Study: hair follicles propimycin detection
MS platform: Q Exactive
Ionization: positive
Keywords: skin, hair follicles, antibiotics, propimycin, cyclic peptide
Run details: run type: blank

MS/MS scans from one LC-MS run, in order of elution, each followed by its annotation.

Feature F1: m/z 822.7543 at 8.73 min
- 81.070   41 <C6H9+>
- 83.086   26 <C6H11+>
- 85.101   23 <C6H13+>
- 95.086   49 <C7H11+>
- 97.101   24 <C7H13+>
- 109.101   30 <C8H13+>
- 121.101   21 <C9H13+>
- 313.273   21 <C19H37O3+>
- 523.471   23 <C33H63O4+>
- 549.487   88 <C35H65O4+>
- 550.491   44
- 551.503   100 <C35H67O4+>
- 552.507   44
- 563.503   23 <C36H67O4+>
What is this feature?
[M+NH4]+ of TG 48:1, C51H96O6 (rule-based lipid annotation).

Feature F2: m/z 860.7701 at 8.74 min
- 81.070   76 <C6H9+>
- 83.086   48 <C6H11+>
- 95.086   100 <C7H11+>
- 97.101   50 <C7H13+>
- 109.101   37 <C8H13+>
- 121.101   76 <C9H13+>
- 123.117   35 <C9H15+>
- 135.117   52 <C10H15+>
- 561.486   64 <C36H65O4+>
- 562.491   34
- 563.502   45 <C36H67O4+>
- 575.504   62 <C37H67O4+>
- 589.519   77 <C38H69O4+>
- 590.524   31
Annotation?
The ion is C54H102NO6+.

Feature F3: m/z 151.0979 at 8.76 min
- 83.061   17 <C4H7N2+>
- 95.060   8 <C5H7N2+>
- 97.076   14 <C5H9N2+>
- 109.065   7
- 109.076   20 <C6H9N2+>
- 110.071   87 <C5H8N3+>
- 111.055   10
- 111.079   100
- 112.087   14 <C5H10N3+>
- 122.071   19 <C6H8N3+>
- 124.087   17 <C6H10N3+>
- 134.071   15 <C7H8N3+>
- 136.087   7
- 151.098   60 <C7H11N4+ (precursor)>
Identity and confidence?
The ion is C7H11N4+.

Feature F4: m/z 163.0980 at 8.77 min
- 81.045   47 <C4H5N2+>
- 82.053   51
- 83.061   12 <C4H7N2+>
- 95.060   10 <C5H7N2+>
- 97.076   8 <C5H9N2+>
- 98.071   8 <C4H8N3+>
- 121.063   10
- 122.071   100 <C6H8N3+>
- 123.067   6 <C5H7N4+>
- 123.079   48
- 124.088   10 <C6H10N3+>
- 136.087   36 <C7H10N3+>
- 140.082   27
- 163.098   81 <C8H11N4+ (precursor)>
Best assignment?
The ion is C8H11N4+.

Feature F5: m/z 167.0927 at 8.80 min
- 83.060   2
- 98.071   1
- 107.060   1
- 109.076   2
- 122.071   1
- 124.087   12 <C6H10N3+>
- 125.082   100 <C5H9N4+>
- 126.066   1
- 126.086   6
- 150.103   2
- 167.092   13 <C7H11N4O+ (precursor)>
What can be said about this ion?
Ion C7H11N4O+, likely [M+H]+ of C7H10N4O; structure open. Class: Organonitrogen compounds.
Chance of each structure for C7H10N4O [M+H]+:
0.06 CC(=O)Nc1nc(C)nc(C)n1 (in silico)
0.05 CC(=O)Nc1nnc(C)c(C)n1 (in silico)
0.04 N-[6-(methylamino)pyrimidin-4-yl]acetamide, CNc1cc(NC(C)=O)ncn1
0.85 other

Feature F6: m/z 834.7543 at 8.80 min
- 81.070   69 <C6H9+>
- 83.086   43 <C6H11+>
- 95.086   79 <C7H11+>
- 97.101   40 <C7H13+>
- 109.101   39 <C8H13+>
- 121.101   51 <C9H13+>
- 123.117   26 <C9H15+>
- 135.117   43 <C10H15+>
- 535.471   46 <C34H63O4+>
- 549.487   31 <C35H65O4+>
- 561.487   29 <C36H65O4+>
- 563.503   100 <C36H67O4+>
- 564.507   36
- 575.504   26 <C37H67O4+>
Annotation?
Lipid: TG 49:2 (C52H96O6, [M+NH4]+).

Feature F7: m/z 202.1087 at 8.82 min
- 79.029   4 <C4H3N2+>
- 93.045   5 <C5H5N2+>
- 95.060   2
- 119.060   3
- 120.056   17 <C6H6N3+>
- 121.064   4
- 122.072   2
- 124.087   2
- 134.071   4
- 161.082   100 <C8H9N4+>
- 162.087   10
- 175.098   2
- 179.093   14
- 202.109   19 <C10H12N5+ (precursor)>
Which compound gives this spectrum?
The ion is C10H12N5+.

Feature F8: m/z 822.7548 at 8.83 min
- 81.070   61 <C6H9+>
- 83.086   39 <C6H11+>
- 85.101   32 <C6H13+>
- 95.086   86 <C7H11+>
- 97.101   30 <C7H13+>
- 109.101   44 <C8H13+>
- 121.101   27 <C9H13+>
- 313.273   22 <C19H37O3+>
- 523.471   23 <C33H63O4+>
- 549.488   84 <C35H65O4+>
- 550.491   37
- 551.503   100 <C35H67O4+>
- 552.506   35
- 563.505   21 <C36H67O4+>
What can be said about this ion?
triacylglycerol; TG 48:1; C51H96O6; [M+NH4]+.

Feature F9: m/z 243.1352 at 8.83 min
- 83.061   4 <C4H7N2+>
- 110.072   4 <C5H8N3+>
- 120.056   18 <C6H6N3+>
- 122.073   5 <C6H8N3+>
- 134.072   4
- 161.082   86 <C8H9N4+>
- 162.089   8
- 163.100   5 <C8H11N4+>
- 179.093   31
- 202.109   100 <C10H12N5+>
- 203.113   14
- 220.119   82
- 221.123   13
- 243.135   31 <C12H15N6+ (precursor)>
What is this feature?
The ion is C12H15N6+. Another ion of the same compound would help confirm this.

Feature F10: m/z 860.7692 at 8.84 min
- 81.070   86 <C6H9+>
- 83.086   47 <C6H11+>
- 95.086   100 <C7H11+>
- 97.101   38 <C7H13+>
- 109.101   51 <C8H13+>
- 121.101   59 <C9H13+>
- 123.117   33 <C9H15+>
- 135.117   49 <C10H15+>
- 561.489   76 <C36H65O4+>
- 563.500   57 <C36H67O4+>
- 575.504   69 <C37H67O4+>
- 576.502   38 <C36H66NO4+>
- 589.520   98 <C38H69O4+>
- 590.523   36
Which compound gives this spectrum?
The ion is C54H102NO6+.

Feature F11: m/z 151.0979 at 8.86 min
- 83.060   20 <C4H7N2+>
- 95.060   9 <C5H7N2+>
- 97.076   16 <C5H9N2+>
- 109.064   9
- 109.076   21 <C6H9N2+>
- 110.071   95 <C5H8N3+>
- 111.055   11
- 111.079   100
- 111.091   15 <C6H11N2+>
- 112.087   19 <C5H10N3+>
- 122.071   24 <C6H8N3+>
- 124.087   21 <C6H10N3+>
- 134.071   15 <C7H8N3+>
- 151.098   69 <C7H11N4+ (precursor)>
What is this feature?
The ion is C7H11N4+.

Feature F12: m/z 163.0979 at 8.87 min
- 80.037   5
- 81.045   46 <C4H5N2+>
- 82.053   48
- 83.060   11 <C4H7N2+>
- 95.060   10 <C5H7N2+>
- 97.076   8 <C5H9N2+>
- 98.071   7 <C4H8N3+>
- 121.063   10
- 122.071   100 <C6H8N3+>
- 123.079   44
- 124.088   7 <C6H10N3+>
- 136.087   40 <C7H10N3+>
- 140.082   27
- 163.098   80 <C8H11N4+ (precursor)>
Which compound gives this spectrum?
The ion is C8H11N4+.

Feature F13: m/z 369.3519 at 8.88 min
- 81.070   57 <C6H9+>
- 83.086   28 <C6H11+>
- 91.058   28
- 95.085   69 <C7H11+>
- 109.101   63 <C8H13+>
- 119.086   22 <C9H11+>
- 121.102   27 <C9H13+>
- 123.118   21 <C9H15+>
- 135.118   53 <C10H15+>
- 147.117   79 <C11H15+>
- 149.135   33
- 161.133   70 <C12H17+>
- 175.150   15 <C13H19+>
- 369.353   100 <C27H45+ (precursor)>
Identity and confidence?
The ion is C27H45+.

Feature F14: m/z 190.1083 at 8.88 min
- 80.051   12 <C5H6N+>
- 107.060   10 <C6H7N2+>
- 108.056   11 <C5H6N3+>
- 109.076   3
- 110.071   4
- 122.071   4
- 124.087   12 <C6H10N3+>
- 132.056   3
- 148.074   3
- 148.087   12 <C8H10N3+>
- 149.082   100 <C7H9N4+>
- 150.087   4
- 173.082   4 <C9H9N4+>
- 190.108   9 <C9H12N5+ (precursor)>
Which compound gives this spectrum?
The ion is C9H12N5+.

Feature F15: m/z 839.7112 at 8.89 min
- 81.071   10 <C6H9+>
- 83.086   8 <C6H11+>
- 95.086   12 <C7H11+>
- 109.101   2 <C8H13+>
- 121.102   8 <C9H13+>
- 123.118   3 <C9H15+>
- 135.118   3 <C10H15+>
- 535.477   2 <C34H63O4+>
- 537.488   3
- 564.520   2
- 599.498   3
- 646.326   2
- 770.331   2
- 839.710   100 <C52H96NaO6+ (precursor)>
Annotation?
Tentative composition C52H96NaO6+.

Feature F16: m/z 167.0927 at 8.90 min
- 83.060   2
- 98.071   1
- 107.060   1
- 109.076   2
- 122.071   1
- 124.087   14 <C6H10N3+>
- 125.082   100 <C5H9N4+>
- 126.066   2
- 126.086   6
- 150.103   2
- 167.092   13 <C7H11N4O+ (precursor)>
Best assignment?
Ion C7H11N4O+, likely [M+H]+ of C7H10N4O; structure open. Class: Organonitrogen compounds.
Chance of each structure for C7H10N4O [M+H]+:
0.06 CC(=O)Nc1nc(C)nc(C)n1 (in silico)
0.05 CC(=O)Nc1nnc(C)c(C)n1 (in silico)
0.04 N-[6-(methylamino)pyrimidin-4-yl]acetamide, CNc1cc(NC(C)=O)ncn1
0.85 other

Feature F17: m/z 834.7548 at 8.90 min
- 81.070   74 <C6H9+>
- 83.086   51 <C6H11+>
- 85.101   28 <C6H13+>
- 95.086   84 <C7H11+>
- 97.101   44 <C7H13+>
- 109.101   54 <C8H13+>
- 121.101   60 <C9H13+>
- 123.117   26 <C9H15+>
- 135.117   42 <C10H15+>
- 535.472   60 <C34H63O4+>
- 549.488   34 <C35H65O4+>
- 563.503   100 <C36H67O4+>
- 564.507   40
- 575.504   30 <C37H67O4+>
Best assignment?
Level 3: TG 49:2 | C52H96O6 | [M+NH4]+.

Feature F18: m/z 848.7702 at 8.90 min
- 81.070   44 <C6H9+>
- 83.086   37 <C6H11+>
- 85.101   18 <C6H13+>
- 95.086   53 <C7H11+>
- 97.101   26 <C7H13+>
- 109.101   31 <C8H13+>
- 121.101   31 <C9H13+>
- 135.117   29 <C10H15+>
- 549.487   70 <C35H65O4+>
- 550.491   35
- 575.503   57 <C37H67O4+>
- 576.508   29
- 577.519   100 <C37H69O4+>
- 578.523   42
Best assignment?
triacylglycerol; TG 50:2; C53H98O6; [M+NH4]+. Sum composition; the individual chains are not resolved.

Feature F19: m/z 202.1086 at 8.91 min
- 79.029   4 <C4H3N2+>
- 93.045   5 <C5H5N2+>
- 95.060   2
- 119.060   2
- 120.056   16 <C6H6N3+>
- 121.064   4
- 122.072   2
- 124.087   2
- 134.071   4
- 161.082   100 <C8H9N4+>
- 162.087   10
- 175.098   2
- 179.093   13
- 202.109   17 <C10H12N5+ (precursor)>
What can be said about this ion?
The ion is C10H12N5+.

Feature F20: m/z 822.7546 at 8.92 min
- 81.070   66 <C6H9+>
- 83.086   39 <C6H11+>
- 85.101   31 <C6H13+>
- 95.086   75 <C7H11+>
- 97.101   34 <C7H13+>
- 109.101   43 <C8H13+>
- 123.117   28 <C9H15+>
- 135.117   27 <C10H15+>
- 523.471   31 <C33H63O4+>
- 549.488   98 <C35H65O4+>
- 550.492   39
- 551.503   100 <C35H67O4+>
- 552.507   51
- 563.502   28 <C36H67O4+>
What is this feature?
triacylglycerol; TG 48:1; C51H96O6; [M+NH4]+.
